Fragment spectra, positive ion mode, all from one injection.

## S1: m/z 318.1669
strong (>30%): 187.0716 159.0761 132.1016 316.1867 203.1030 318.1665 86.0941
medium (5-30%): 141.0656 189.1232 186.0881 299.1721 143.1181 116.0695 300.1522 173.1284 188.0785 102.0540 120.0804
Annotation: Ion C13H24N3O6+, likely [M+H]+ of C13H23N3O6; structure open. Estimated probability 0.97. RT 1.9 min.

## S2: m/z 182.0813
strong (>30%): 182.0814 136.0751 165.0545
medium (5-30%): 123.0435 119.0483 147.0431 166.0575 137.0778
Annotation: Neutral formula C9H11NO3 ([M+H]+); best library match Tyrosine, SMILES NC(Cc1ccc(O)cc1)C(=O)O. Belongs to Organic acids and derivatives / Carboxylic acids and derivatives. RT 0.6 min.

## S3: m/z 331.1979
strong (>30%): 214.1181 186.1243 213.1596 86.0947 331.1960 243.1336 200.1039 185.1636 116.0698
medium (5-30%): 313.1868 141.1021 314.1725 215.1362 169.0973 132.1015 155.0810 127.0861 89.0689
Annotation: Ion C14H27N4O5+, likely [M+H]+ of C14H26N4O5; structure open. Estimated probability 0.97. RT 1.9 min.

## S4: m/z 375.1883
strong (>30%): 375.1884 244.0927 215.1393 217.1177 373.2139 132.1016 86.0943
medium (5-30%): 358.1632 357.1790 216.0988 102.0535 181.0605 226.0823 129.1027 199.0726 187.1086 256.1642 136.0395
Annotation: Ion C15H27N4O7+, likely [M+H]+ of C15H26N4O7; structure open. Estimated probability 0.95. RT 1.9 min.

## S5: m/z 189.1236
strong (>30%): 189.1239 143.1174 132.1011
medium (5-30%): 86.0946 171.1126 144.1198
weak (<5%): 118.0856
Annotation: The ion is C8H17N2O3+. Likely class: Carboxylic acids and derivatives. Estimated probability 1.00. RT 1.4 min.

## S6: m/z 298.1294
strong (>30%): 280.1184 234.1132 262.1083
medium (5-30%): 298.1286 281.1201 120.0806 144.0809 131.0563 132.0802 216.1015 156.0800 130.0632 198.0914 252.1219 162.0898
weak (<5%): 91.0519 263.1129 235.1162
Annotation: Ion C14H20NO6+, likely [M+H]+ of C14H19NO6; structure open. Likely class: Carboxylic acids and derivatives. Estimated probability 0.96. RT 1.6 min.
Structure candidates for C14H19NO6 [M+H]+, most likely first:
  O=C(O)C(Cc1ccccc1)NCC1(O)OCC(O)C1O 0.24
  O=C(O)C(Cc1ccccc1)NCC(=O)C(O)C(O)CO 0.19
  not listed 0.57

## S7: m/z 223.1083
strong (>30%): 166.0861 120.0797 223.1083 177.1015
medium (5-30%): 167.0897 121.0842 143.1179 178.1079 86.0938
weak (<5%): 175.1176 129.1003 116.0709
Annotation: C11H14N2O3, seen as [M+H]+. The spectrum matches Glycyl-L-phenylalanine, NCC(=O)NC(Cc1ccccc1)C(=O)O (MSI level 2). Class: Organic acids and derivatives > Carboxylic acids and derivatives. RT 1.9 min.

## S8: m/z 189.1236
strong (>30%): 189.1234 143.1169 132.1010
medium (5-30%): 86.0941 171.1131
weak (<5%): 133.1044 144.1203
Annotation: The ion is C8H17N2O3+. Likely class: Carboxylic acids and derivatives. Estimated probability 1.00. RT 1.3 min.

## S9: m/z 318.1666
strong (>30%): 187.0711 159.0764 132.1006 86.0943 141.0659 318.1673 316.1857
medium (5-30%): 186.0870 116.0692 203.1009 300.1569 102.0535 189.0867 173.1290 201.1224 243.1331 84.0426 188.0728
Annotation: Ion C13H24N3O6+, likely [M+H]+ of C13H23N3O6; structure open. Likely class: Carboxylic acids and derivatives. Estimated probability 0.92. RT 1.9 min.
Structure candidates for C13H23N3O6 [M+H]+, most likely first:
  Gly-Glu-Leu, CC(C)CC(NC(=O)C(CCC(=O)O)NC(=O)CN)C(=O)O 0.32
  Gly-Glu-Ile, CCC(C)C(NC(=O)C(CCC(=O)O)NC(=O)CN)C(=O)O 0.09
  not listed 0.59

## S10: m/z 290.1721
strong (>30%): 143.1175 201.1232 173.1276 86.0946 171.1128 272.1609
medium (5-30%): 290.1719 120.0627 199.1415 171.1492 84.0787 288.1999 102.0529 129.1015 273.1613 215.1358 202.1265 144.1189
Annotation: Ion C12H24N3O5+, likely [M+H]+ of C12H23N3O5; structure open. Estimated probability 0.95. RT 1.7 min.

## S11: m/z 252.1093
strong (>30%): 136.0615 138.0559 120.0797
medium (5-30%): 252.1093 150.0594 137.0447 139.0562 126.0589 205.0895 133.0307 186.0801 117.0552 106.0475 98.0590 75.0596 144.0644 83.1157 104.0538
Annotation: The ion is C10H14N5O3+. Estimated probability 0.94. RT 0.7 min.
Structure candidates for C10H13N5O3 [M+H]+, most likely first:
  cordycepin, Nc1ncnc2c1ncn2C1OC(CO)CC1O 0.13
  5'-deoxyadenosine, CC1OC(n2cnc3c(N)ncnc32)C(O)C1O 0.07
  Deoxyadenosine, Nc1ncnc2c1ncn2C1CC(O)C(CO)O1 0.06
  Oxetanocin A, Nc1ncnc2c1ncn2C1OC(CO)C1CO 0.05
  not listed 0.69

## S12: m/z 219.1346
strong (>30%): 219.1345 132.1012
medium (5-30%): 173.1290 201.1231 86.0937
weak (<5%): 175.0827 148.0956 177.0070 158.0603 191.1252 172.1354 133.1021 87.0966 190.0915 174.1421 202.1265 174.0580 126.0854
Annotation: Ion C9H19N2O4+, likely [M+H]+ of C9H18N2O4; structure open. Likely class: Carboxylic acids and derivatives. Estimated probability 0.95. RT 1.3 min.
Structure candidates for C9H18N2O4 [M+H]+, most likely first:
  Serylleucine, CC(C)CC(NC(=O)C(N)CO)C(=O)O 0.20
  CC(C)CC(NC(=O)C(O)CN)C(=O)O 0.10
  not listed 0.70

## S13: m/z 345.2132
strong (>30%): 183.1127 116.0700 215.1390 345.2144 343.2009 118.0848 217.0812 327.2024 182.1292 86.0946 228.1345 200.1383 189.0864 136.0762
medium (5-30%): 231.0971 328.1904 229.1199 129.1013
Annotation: Tentative composition C15H29N4O5+. Estimated probability 0.63. RT 1.9 min.

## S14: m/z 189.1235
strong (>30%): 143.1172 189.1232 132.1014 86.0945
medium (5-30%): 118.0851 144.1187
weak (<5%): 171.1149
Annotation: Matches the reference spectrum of Gly-Leu. Formula C8H16N2O3, ion [M+H]+, structure CC(C)CC(NC(=O)CN)C(=O)O. Ambiguous: Gly-Ile (CCC(C)C(NC(=O)CN)C(=O)O) fits too. Compound class: Carboxylic acids and derivatives. RT 1.2 min.

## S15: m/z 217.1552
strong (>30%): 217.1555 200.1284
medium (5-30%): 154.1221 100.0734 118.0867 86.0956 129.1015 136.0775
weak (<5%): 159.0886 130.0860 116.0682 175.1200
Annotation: Ion C10H21N2O3+, likely [M+H]+ of C10H20N2O3; structure open. Likely class: Carboxylic acids and derivatives. Estimated probability 0.96. RT 1.7 min.
Structure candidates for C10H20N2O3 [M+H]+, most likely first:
  2-(5-aminopentanoylamino)-3-methylbutanoic acid, CC(C)C(NC(=O)CCCCN)C(=O)O 0.34
  not listed 0.66

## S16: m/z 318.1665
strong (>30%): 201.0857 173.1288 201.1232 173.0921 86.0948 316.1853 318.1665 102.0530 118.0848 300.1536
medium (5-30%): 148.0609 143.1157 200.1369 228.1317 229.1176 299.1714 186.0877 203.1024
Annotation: Ion C13H24N3O6+, likely [M+H]+ of C13H23N3O6; structure open. Estimated probability 0.96. RT 1.6 min.

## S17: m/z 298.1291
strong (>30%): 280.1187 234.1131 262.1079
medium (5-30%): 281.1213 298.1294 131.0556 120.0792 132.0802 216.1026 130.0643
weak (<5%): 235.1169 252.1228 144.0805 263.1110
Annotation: Level 3: related to the [M+H]+ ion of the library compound, O=CC(NC(Cc1ccccc1)C(=O)O)C(O)C(O)C(O)CO, with -CH2O (-30.0106 Da). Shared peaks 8, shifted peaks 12. Likely C14H19NO6, observed as [M+H]+. The scaffold is a hypothesis. RT 1.6 min.

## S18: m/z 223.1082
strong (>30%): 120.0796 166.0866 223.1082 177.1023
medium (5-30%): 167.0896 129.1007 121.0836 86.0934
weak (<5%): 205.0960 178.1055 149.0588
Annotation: Neutral formula C11H14N2O3 ([M+H]+); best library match Glycyl-L-phenylalanine, SMILES O=C(CN)NC(Cc1ccccc1)C(=O)O. Belongs to Organic acids and derivatives / Carboxylic acids and derivatives. RT 1.9 min.

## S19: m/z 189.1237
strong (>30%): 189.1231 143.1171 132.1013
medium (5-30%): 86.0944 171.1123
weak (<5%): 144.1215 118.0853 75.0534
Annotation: The ion is C8H17N2O3+. Likely class: Carboxylic acids and derivatives. Possibly formed in the source. Estimated probability 1.00. RT 1.4 min.

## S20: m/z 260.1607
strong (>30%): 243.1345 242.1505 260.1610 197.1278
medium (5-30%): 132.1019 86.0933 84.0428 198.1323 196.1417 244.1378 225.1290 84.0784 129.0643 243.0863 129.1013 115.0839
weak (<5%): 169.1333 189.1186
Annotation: Ion C11H22N3O4+, likely [M+H]+ of C11H21N3O4; structure open. Likely class: Carboxylic acids and derivatives. Estimated probability 0.95. RT 1.4 min.
Structure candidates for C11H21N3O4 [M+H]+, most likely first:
  Gln-Ile, CCC(C)C(NC(=O)C(N)CCC(N)=O)C(=O)O 0.10
  Gln-Leu, CC(C)CC(NC(=O)C(N)CCC(N)=O)C(=O)O 0.06
  not listed 0.84

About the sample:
Source: Mus musculus
Mass spectrometer: maXis
Preparation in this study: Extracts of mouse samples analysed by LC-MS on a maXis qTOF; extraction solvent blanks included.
Sample metadata: model: MUP-uPA; genotype: Iga knockout
Study: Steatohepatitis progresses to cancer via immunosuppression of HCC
Keywords: HCC, NAFLD, NASH
